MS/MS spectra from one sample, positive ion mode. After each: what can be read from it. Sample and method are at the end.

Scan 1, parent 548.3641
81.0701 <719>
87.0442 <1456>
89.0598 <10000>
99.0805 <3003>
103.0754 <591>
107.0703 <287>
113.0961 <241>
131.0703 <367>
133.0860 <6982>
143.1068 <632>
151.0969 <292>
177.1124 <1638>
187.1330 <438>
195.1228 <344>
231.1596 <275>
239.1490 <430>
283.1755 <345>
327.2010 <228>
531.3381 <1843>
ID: Ion C24H54NO12+, likely [M+NH4]+ of C24H50O12; structure open. Likely class: Organooxygen compounds. (p = 0.99). Observed at 5.2 min.
Peaks: 81.0701: C6H9+; 87.0442: C4H7O2+; 89.0598: C4H9O2+; 99.0805: C6H11O+; 103.0754: C5H11O2+; 143.1068: C8H15O2+; 177.1124: C8H17O4+; 187.1330: C10H19O3+; 239.1490: C10H23O6+; 531.3381: C24H51O12+ loss of NH3

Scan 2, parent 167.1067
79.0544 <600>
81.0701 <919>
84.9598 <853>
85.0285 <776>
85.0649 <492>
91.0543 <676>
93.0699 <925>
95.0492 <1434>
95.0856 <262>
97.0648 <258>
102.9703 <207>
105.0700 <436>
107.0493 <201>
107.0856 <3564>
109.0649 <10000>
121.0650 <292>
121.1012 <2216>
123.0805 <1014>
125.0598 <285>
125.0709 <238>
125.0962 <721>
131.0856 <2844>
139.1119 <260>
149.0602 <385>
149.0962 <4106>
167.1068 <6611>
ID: The ion is C10H15O2+. (p = 1.00). Observed at 5.2 min.
Peaks: 79.0544: C6H7+ loss of C4H8O2; 81.0701: C6H9+ loss of C4H6O2; 85.0285: C4H5O2+ loss of C6H10; 85.0649: C5H9O+ loss of C5H6O; 91.0543: C7H7+ loss of C3H8O2; 93.0699: C7H9+ loss of C3H6O2; 95.0492: C6H7O+ loss of C4H8O; 105.0700: C8H9+ loss of C2H6O2; 107.0856: C8H11+ loss of C2H4O2; 109.0649: C7H9O+ loss of C3H6O; 125.0962: C8H13O+ loss of C2H2O; 131.0856: C10H11+ loss of 2 H2O; 167.1068: C10H15O2+ precursor

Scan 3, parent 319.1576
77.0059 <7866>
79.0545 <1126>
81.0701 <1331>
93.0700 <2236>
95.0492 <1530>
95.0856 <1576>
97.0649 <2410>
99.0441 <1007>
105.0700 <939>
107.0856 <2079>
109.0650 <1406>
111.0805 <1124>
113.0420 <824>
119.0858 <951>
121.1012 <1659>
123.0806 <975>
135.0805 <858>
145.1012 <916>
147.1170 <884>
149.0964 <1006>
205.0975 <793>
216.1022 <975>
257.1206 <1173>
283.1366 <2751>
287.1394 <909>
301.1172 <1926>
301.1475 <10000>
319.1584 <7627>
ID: Tentative composition C15H27O5S+. This ion alone may not settle the call. (p = 0.83). Observed at 5.2 min.
Peaks: 77.0059: C2H5OS+; 79.0545: C6H7+; 81.0701: C6H9+; 93.0700: C7H9+; 95.0492: C6H7O+; 95.0856: C7H11+; 97.0649: C6H9O+; 99.0441: C5H7O2+; 105.0700: C8H9+; 107.0856: C8H11+; 109.0650: C7H9O+; 111.0805: C7H11O+; 113.0420: C6H9S+; 119.0858: C9H11+; 135.0805: C9H11O+; 145.1012: C11H13+; 147.1170: C11H15+; 257.1206: C13H21O3S+ loss of C2H6O2; 283.1366: C15H23O3S+ loss of 2 H2O; 301.1475: C15H25O4S+ loss of H2O; 319.1584: C15H27O5S+ precursor

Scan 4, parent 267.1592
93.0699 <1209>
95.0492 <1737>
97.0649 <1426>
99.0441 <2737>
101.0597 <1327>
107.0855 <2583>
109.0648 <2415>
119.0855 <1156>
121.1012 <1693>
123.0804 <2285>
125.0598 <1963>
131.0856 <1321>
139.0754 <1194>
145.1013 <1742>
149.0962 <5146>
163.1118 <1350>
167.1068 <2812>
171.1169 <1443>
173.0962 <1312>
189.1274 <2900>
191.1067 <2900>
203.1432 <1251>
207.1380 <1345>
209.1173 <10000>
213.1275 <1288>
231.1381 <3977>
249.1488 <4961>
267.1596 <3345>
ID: The ion is C15H23O4+. (p = 1.00). Observed at 5.2 min.
Peaks: 93.0699: C7H9+; 95.0492: C6H7O+; 97.0649: C6H9O+; 99.0441: C5H7O2+; 101.0597: C5H9O2+; 107.0855: C8H11+; 109.0648: C7H9O+; 119.0855: C9H11+; 125.0598: C7H9O2+; 131.0856: C10H11+; 139.0754: C8H11O2+; 145.1013: C11H13+; 163.1118: C11H15O+; 167.1068: C10H15O2+; 171.1169: C13H15+ loss of C2H8O4; 173.0962: C12H13O+ loss of C3H10O3; 189.1274: C13H17O+ loss of C2H6O3; 191.1067: C12H15O2+ loss of C3H8O2; 203.1432: C14H19O+ loss of CH2O2 + H2O; 207.1380: C13H19O2+ loss of C2H4O2; 209.1173: C12H17O3+ loss of C3H6O; 213.1275: C15H17O+ loss of 3 H2O; 231.1381: C15H19O2+ loss of 2 H2O; 249.1488: C15H21O3+ loss of H2O; 267.1596: C15H23O4+ precursor

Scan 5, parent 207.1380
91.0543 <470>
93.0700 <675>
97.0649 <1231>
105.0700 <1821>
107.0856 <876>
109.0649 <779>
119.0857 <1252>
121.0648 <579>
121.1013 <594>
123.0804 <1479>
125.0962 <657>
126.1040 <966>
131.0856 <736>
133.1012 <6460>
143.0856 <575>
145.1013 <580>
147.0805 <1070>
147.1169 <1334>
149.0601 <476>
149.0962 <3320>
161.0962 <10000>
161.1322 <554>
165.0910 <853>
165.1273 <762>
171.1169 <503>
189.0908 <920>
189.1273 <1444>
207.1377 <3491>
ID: The ion is C13H19O2+. (p = 1.00). Observed at 5.2 min.
Peaks: 91.0543: C7H7+; 93.0700: C7H9+; 97.0649: C6H9O+; 105.0700: C8H9+; 107.0856: C8H11+; 109.0649: C7H9O+ loss of C6H10O; 119.0857: C9H11+ loss of C4H8O2; 121.0648: C8H9O+ loss of C5H10O; 125.0962: C8H13O+ loss of C5H6O; 131.0856: C10H11+ loss of C3H8O2; 143.0856: C11H11+ loss of C2H8O2; 145.1013: C11H13+ loss of C2H6O2; 147.0805: C10H11O+ loss of C3H8O; 147.1169: C11H15+ loss of C2H4O2; 149.0601: C9H9O2+ loss of C4H10; 161.0962: C11H13O+ loss of C2H6O; 161.1322: C12H17+ loss of CH2O2; 165.0910: C10H13O2+ loss of C3H6; 165.1273: C11H17O+ loss of C2H2O; 171.1169: C13H15+ loss of 2 H2O; 189.1273: C13H17O+ loss of H2O; 207.1377: C13H19O2+ precursor

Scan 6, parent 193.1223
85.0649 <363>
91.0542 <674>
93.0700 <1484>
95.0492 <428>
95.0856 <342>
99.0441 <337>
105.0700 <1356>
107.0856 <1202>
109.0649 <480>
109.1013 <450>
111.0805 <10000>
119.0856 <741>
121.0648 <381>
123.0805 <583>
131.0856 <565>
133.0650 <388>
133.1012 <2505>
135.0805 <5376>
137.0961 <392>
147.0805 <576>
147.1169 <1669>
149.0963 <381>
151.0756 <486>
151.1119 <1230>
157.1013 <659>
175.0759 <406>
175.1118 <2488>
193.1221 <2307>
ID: The ion is C12H17O2+. (p = 1.00). Observed at 5.2 min.
Peaks: 91.0542: C7H7+; 93.0700: C7H9+; 95.0492: C6H7O+ loss of C6H10O; 105.0700: C8H9+ loss of C4H8O2; 107.0856: C8H11+ loss of C4H6O2; 109.0649: C7H9O+ loss of C5H8O; 109.1013: C8H13+ loss of C4H4O2; 111.0805: C7H11O+ loss of C5H6O; 119.0856: C9H11+ loss of C3H6O2; 131.0856: C10H11+ loss of C2H6O2; 135.0805: C9H11O+ loss of C3H6O; 147.0805: C10H11O+ loss of C2H6O; 147.1169: C11H15+ loss of CH2O2; 151.0756: C9H11O2+ loss of C3H6; 151.1119: C10H15O+ loss of C2H2O; 157.1013: C12H13+ loss of 2 H2O; 175.1118: C12H15O+ loss of H2O; 193.1221: C12H17O2+ precursor

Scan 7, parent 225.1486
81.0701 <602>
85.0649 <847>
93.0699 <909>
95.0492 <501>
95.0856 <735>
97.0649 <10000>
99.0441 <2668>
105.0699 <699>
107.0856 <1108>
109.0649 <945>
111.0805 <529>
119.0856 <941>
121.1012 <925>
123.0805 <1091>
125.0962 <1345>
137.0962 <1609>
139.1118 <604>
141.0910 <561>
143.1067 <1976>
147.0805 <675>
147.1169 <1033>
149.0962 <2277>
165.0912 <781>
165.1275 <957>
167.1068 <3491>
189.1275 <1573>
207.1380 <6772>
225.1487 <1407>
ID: Ion C13H21O3+, likely [M+H]+ of C13H20O3; structure open. (p = 0.88). Observed at 5.3 min.
Peaks: 81.0701: C6H9+; 85.0649: C5H9O+; 93.0699: C7H9+; 95.0492: C6H7O+; 95.0856: C7H11+; 97.0649: C6H9O+; 99.0441: C5H7O2+; 105.0699: C8H9+; 107.0856: C8H11+; 109.0649: C7H9O+; 111.0805: C7H11O+; 119.0856: C9H11+; 125.0962: C8H13O+; 137.0962: C9H13O+ loss of C4H8O2; 139.1118: C9H15O+ loss of C4H6O2; 141.0910: C8H13O2+ loss of C5H8O; 143.1067: C8H15O2+ loss of C5H6O; 147.0805: C10H11O+ loss of C3H10O2; 147.1169: C11H15+ loss of C2H6O3; 165.0912: C10H13O2+ loss of C3H8O; 165.1275: C11H17O+ loss of C2H4O2; 167.1068: C10H15O2+ loss of C3H6O; 189.1275: C13H17O+ loss of 2 H2O; 207.1380: C13H19O2+ loss of H2O; 225.1487: C13H21O3+ precursor

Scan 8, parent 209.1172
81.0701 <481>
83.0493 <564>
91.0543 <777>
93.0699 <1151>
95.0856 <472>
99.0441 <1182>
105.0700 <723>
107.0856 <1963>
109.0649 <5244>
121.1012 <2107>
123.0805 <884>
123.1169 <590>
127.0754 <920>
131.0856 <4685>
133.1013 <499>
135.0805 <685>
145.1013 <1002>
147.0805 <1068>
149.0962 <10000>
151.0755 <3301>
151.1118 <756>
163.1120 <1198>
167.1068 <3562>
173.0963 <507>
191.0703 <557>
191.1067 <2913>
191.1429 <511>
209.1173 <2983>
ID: The ion is C12H17O3+. (p = 1.00) Co-elutes with scan 4, which gives this ion as a fragment: possibly formed in the source. Observed at 5.2 min.
Peaks: 81.0701: C6H9+; 83.0493: C5H7O+; 91.0543: C7H7+; 93.0699: C7H9+; 95.0856: C7H11+; 99.0441: C5H7O2+; 105.0700: C8H9+; 107.0856: C8H11+; 109.0649: C7H9O+; 123.1169: C9H15+ loss of C3H2O3; 127.0754: C7H11O2+ loss of C5H6O; 131.0856: C10H11+ loss of C2H6O3; 135.0805: C9H11O+ loss of C3H6O2; 145.1013: C11H13+ loss of CH2O2 + H2O; 147.0805: C10H11O+ loss of C2H6O2; 151.0755: C9H11O2+ loss of C3H6O; 151.1118: C10H15O+ loss of C2H2O2; 163.1120: C11H15O+ loss of CH2O2; 167.1068: C10H15O2+ loss of C2H2O; 173.0963: C12H13O+ loss of 2 H2O; 191.1067: C12H15O2+ loss of H2O; 209.1173: C12H17O3+ precursor

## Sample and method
Source given for the study: environmental samples
Instrument: Q Exactive
Study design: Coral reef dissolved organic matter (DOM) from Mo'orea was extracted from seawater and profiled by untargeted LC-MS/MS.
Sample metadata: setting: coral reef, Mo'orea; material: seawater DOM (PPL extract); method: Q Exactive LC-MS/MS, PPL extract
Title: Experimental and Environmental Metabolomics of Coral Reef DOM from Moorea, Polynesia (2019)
